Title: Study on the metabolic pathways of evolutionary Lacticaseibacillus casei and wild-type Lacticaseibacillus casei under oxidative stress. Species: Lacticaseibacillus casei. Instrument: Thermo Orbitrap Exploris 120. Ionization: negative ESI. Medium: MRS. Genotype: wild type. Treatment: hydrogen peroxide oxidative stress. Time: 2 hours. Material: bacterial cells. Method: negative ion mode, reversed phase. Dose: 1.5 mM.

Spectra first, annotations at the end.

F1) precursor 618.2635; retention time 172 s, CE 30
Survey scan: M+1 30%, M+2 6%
{128.035/100 [C5H6NO3-] 257.078/29 [C10H13N2O6-] 239.068/25 [C10H11N2O5-] 574.237/22 [C23H36N5O12- loss of C2H4O] 618.263/20 [C25H40N5O13- precursor] 146.046/11 [C5H8NO4-] 445.194/10 167.046/10 [C7H7N2O3-] 489.221/8 [C20H33N4O10-] 211.072/7 [C9H11N2O4-] 187.109/6 [C8H15N2O3-] 130.087/5 [C6H12NO2-] 316.152/4 [C13H22N3O6-] 386.122/4 556.223/3 600.254/3}
F2) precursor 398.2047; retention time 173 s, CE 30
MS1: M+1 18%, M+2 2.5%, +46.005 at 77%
{398.206/100 [C17H28N5O6- precursor] 170.094/50 [C7H12N3O2-] 88.040/27 [C3H6NO2-] 145.062/17 [C5H9N2O3-] 297.194/16 [C14H25N4O3-] 341.184/14 [C15H25N4O5- loss of C2H3NO] 184.073/10 [C7H10N3O3-] 200.141/6 [C9H18N3O2-] 96.009/6 [C4H2NO2-] 116.072/5 [C5H10NO2-] 74.025/5 [C2H4NO2-] 265.167/4 [C13H21N4O2-] 213.089/4 [C9H13N2O4-] 244.131/3 [C10H18N3O4-] 380.194/3 [C17H26N5O5- loss of H2O] 127.052/3 [C5H7N2O2-] 226.120/3 [C10H16N3O3-] 169.098/3 [C8H13N2O2-] 212.142/3 114.020/3 [C4H4NO3-] 309.157/3 [C14H21N4O4- loss of C3H7NO2] 270.112/2}
F3) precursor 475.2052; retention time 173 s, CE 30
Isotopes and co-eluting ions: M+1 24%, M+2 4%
{128.035/100 [C5H6NO3-] 227.104/94 [C10H15N2O4-] 475.205/22 [C19H31N4O10- precursor] 229.083/13 [C9H13N2O5-] 185.057/11 [C7H9N2O4-] 239.067/8 [C10H11N2O5-] 183.114/6 [C9H15N2O2-] 413.165/5 166.087/4 245.114/3 457.195/3}
F4) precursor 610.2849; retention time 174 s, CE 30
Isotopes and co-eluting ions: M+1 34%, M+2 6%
{610.284/100 [C26H40N7O10- precursor] 566.259/18 [C24H36N7O9- loss of C2H4O] 185.093/15 [C8H13N2O3-] 452.216/11 [C20H30N5O7-] 110.025/10 [C5H4NO2-] 355.162/9 210.089/6 [C9H12N3O3-] 422.204/5 521.237/5 [C23H33N6O8- loss of C3H7NO2] 88.040/4 [C3H6NO2-] 266.114/4 [C12H16N3O4-] 187.072/3 [C7H11N2O4-] 153.066/3 [C7H9N2O2-] 323.136/2 313.153/2 [C13H21N4O5-] 442.194/2 [C18H28N5O8-] 509.236/2 [C22H33N6O8-] 454.195/2 [C19H28N5O8-] 311.173/2 [C14H23N4O4-] 242.115/2 [C10H16N3O4-] 477.211/2 [C21H29N6O7-] 322.153/1 [C14H20N5O4-]}
F5) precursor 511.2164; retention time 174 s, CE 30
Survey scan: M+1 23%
{467.190/100 [C19H27N6O8- loss of C2H4O] 511.214/13 [C21H31N6O9- precursor] 242.115/10 [C10H16N3O4-] 299.137/8 [C12H19N4O5-] 304.061/8 [C18H10NO4-] 392.158/7 [C17H22N5O6-] 127.051/7 [C5H7N2O2-] 241.095/6 [C9H13N4O4-] 167.046/6 [C7H7N2O3-] 128.036/5 [C5H6NO3-] 468.192/4 74.025/4 269.126/4 224.068/3}

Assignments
F1 (618.2635): Ion C25H40N5O13-, likely [M-H]- of C25H41N5O13; structure open. Likely class: Polypeptides. Confidence 0.99.
F2 (398.2047): Ion C17H28N5O6-, likely [M-H]- of C17H29N5O6; structure open. Likely class: Polypeptides.
Ranked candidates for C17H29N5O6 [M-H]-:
CC(NC(=O)CNC(=O)C(NC(=O)C1CCCN1C(=O)CN)C(C)C)C(=O)O (in silico) 0.21
not listed 0.79
F3 (475.2052): Ion C19H31N4O10-, likely [M-H]- of C19H32N4O10; structure open. Likely class: Polypeptides. Confidence 0.99.
Ranked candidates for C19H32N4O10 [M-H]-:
CC(C)C(NC(=O)C(CCC(=O)O)NC(=O)C(CCC(=O)O)NC(=O)C(N)C(C)O)C(=O)O (in silico) 0.19
not listed 0.81
F4 (610.2849): Ion C26H40N7O10-, likely [M-H]- of C26H41N7O10; structure open. Likely class: Polypeptides. Confidence 0.94.
F5 (511.2164): Ion C21H31N6O9-, likely [M-H]- of C21H32N6O9; structure open. Likely class: Polypeptides. Confidence 1.00.
